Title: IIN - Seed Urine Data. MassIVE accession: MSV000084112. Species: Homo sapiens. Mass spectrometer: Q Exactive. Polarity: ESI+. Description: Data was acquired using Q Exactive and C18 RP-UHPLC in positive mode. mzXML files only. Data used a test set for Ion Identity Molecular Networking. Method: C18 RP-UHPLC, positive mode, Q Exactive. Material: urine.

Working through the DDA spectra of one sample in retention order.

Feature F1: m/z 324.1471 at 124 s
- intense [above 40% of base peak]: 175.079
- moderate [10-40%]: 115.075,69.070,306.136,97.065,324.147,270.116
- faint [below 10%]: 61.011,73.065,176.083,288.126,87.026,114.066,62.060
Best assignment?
Formula C13H25NO6S ([M+H]+), rings plus double bonds: 2. No structure assigned.
Annotated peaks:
m/z 61.011 C2H5S+
m/z 69.070 C5H9+
m/z 73.065 C4H9O+
m/z 97.065 C6H9O+
m/z 115.075 C6H11O2+
m/z 175.079 C8H15O2S+
m/z 270.116 C13H20NO3S+
m/z 288.126 C13H22NO4S+
m/z 306.136 C13H24NO5S+
m/z 324.147 C13H26NO6S+ (precursor)

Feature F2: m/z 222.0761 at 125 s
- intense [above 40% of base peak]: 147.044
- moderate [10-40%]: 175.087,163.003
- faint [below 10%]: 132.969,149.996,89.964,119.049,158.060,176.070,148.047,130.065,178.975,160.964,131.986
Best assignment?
Ion formula C11H12NO4+; adduct and structure open. Confidence 0.94.
Annotated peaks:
m/z 119.049 C8H7O+
m/z 130.065 C9H8N+
m/z 147.044 C9H7O2+
m/z 158.060 C10H8NO+
m/z 176.070 C10H10NO2+

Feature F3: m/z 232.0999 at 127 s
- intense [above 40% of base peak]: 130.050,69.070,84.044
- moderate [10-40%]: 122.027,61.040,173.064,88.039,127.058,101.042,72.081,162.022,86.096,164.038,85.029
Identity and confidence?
C10H18NO3S+; most likely C10H17NO3S as [M+H]+. No structure assigned. Class: Carboxylic acids and derivatives. Confidence 0.75.
Annotated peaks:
m/z 69.070 C5H9+
m/z 72.081 C4H10N+
m/z 84.044 C4H6NO+
m/z 85.029 C4H5O2+
m/z 86.096 C5H12N+
m/z 88.039 C3H6NO2+
m/z 101.042 C5H9S+
m/z 122.027 C3H8NO2S+
m/z 127.058 C7H11S+
m/z 130.050 C5H8NO3+
m/z 162.022 C5H8NO3S+
m/z 164.038 C5H10NO3S+
m/z 173.064 C8H13O2S+

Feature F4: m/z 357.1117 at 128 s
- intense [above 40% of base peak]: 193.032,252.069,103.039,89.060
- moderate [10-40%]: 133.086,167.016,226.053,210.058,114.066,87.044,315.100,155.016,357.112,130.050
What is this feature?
C15H21N2O6S+; most likely C15H20N2O6S as [M+H]+. No structure assigned. Class: Carboxylic acids and derivatives. Confidence 0.94.
Annotated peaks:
m/z 87.044 C4H7O2+
m/z 89.060 C4H9O2+
m/z 103.039 C4H7O3+
m/z 130.050 C5H8NO3+
m/z 133.086 C6H13O3+
m/z 155.016 C7H7O2S+
m/z 167.016 C8H7O2S+
m/z 193.032 C10H9O2S+
m/z 210.058 C10H12NO2S+
m/z 226.053 C10H12NO3S+
m/z 252.069 C12H14NO3S+
m/z 315.100 C13H19N2O5S+
m/z 357.112 C15H21N2O6S+ (precursor)

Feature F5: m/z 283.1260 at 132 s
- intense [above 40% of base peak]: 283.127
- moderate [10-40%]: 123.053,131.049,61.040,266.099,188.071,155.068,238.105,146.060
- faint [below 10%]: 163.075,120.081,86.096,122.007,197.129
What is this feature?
C11H20N2NaO5+; most likely C11H20N2O5 as [M+Na]+. No structure assigned. Class: Carboxylic acids and derivatives. Confidence 0.96.
Annotated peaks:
m/z 86.096 C5H12N+
m/z 120.081 C8H10N+
m/z 123.053 C4H8N2NaO+
m/z 131.049 C9H7O+
m/z 146.060 C9H8NO+
m/z 155.068 C6H12NaO3+
m/z 163.075 C10H11O2+
m/z 188.071 C11H10NO2+
m/z 197.129 C10H17N2O2+
m/z 238.105 C10H17NNaO4+
m/z 266.099 C11H17NNaO5+
m/z 283.127 C11H20N2NaO5+ (precursor)
Candidates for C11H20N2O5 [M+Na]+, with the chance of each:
NC(=O)CCC(NC(=O)CCCCCO)C(=O)O (in silico), p=0.09
5-amino-2-[(2-butoxyacetyl)amino]-5-oxopentanoic acid, CCCCOCC(=O)NC(CCC(N)=O)C(=O)O, p=0.04
not listed, p=0.87

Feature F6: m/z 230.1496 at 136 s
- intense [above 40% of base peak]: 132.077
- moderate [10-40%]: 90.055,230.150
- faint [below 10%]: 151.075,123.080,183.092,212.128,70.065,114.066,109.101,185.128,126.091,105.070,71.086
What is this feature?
C10H20N3O3+; most likely C10H19N3O3 as [M+H]+. No structure assigned. Confidence 0.95.
Annotated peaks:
m/z 90.055 C3H8NO2+
m/z 123.080 C8H11O+
m/z 132.077 C4H10N3O2+
m/z 151.075 C9H11O2+
m/z 230.150 C10H20N3O3+ (precursor)

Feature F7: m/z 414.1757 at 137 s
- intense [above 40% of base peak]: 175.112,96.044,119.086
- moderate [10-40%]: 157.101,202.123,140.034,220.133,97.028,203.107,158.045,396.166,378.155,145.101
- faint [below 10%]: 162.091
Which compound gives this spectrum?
Ion formula C19H28NO9+; adduct and structure open. Confidence 0.90.
Annotated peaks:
m/z 97.028 C5H5O2+
m/z 119.086 C9H11+
m/z 145.101 C11H13+
m/z 157.101 C12H13+
m/z 158.045 C6H8NO4+
m/z 162.091 C10H12NO+
m/z 175.112 C12H15O+
m/z 202.123 C13H16NO+
m/z 203.107 C13H15O2+
m/z 220.133 C13H18NO2+
m/z 378.155 C19H24NO7+
m/z 396.166 C19H26NO8+

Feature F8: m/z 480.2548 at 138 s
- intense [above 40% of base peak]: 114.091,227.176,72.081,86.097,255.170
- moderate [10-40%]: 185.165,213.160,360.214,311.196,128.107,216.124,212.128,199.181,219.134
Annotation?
C20H38N3O10+; most likely C20H37N3O10 as [M+H]+. No structure assigned. Confidence 0.93.
Annotated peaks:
m/z 72.081 C4H10N+
m/z 86.097 C5H12N+
m/z 114.091 C6H12NO+
m/z 128.107 C7H14NO+
m/z 185.165 C10H21N2O+
m/z 199.181 C11H23N2O+
m/z 212.128 C11H18NO3+
m/z 213.160 C11H21N2O2+
m/z 216.124 C10H18NO4+
m/z 219.134 C9H19N2O4+
m/z 227.176 C12H23N2O2+
m/z 255.170 C13H23N2O3+
m/z 311.196 C16H27N2O4+
m/z 360.214 C16H30N3O6+
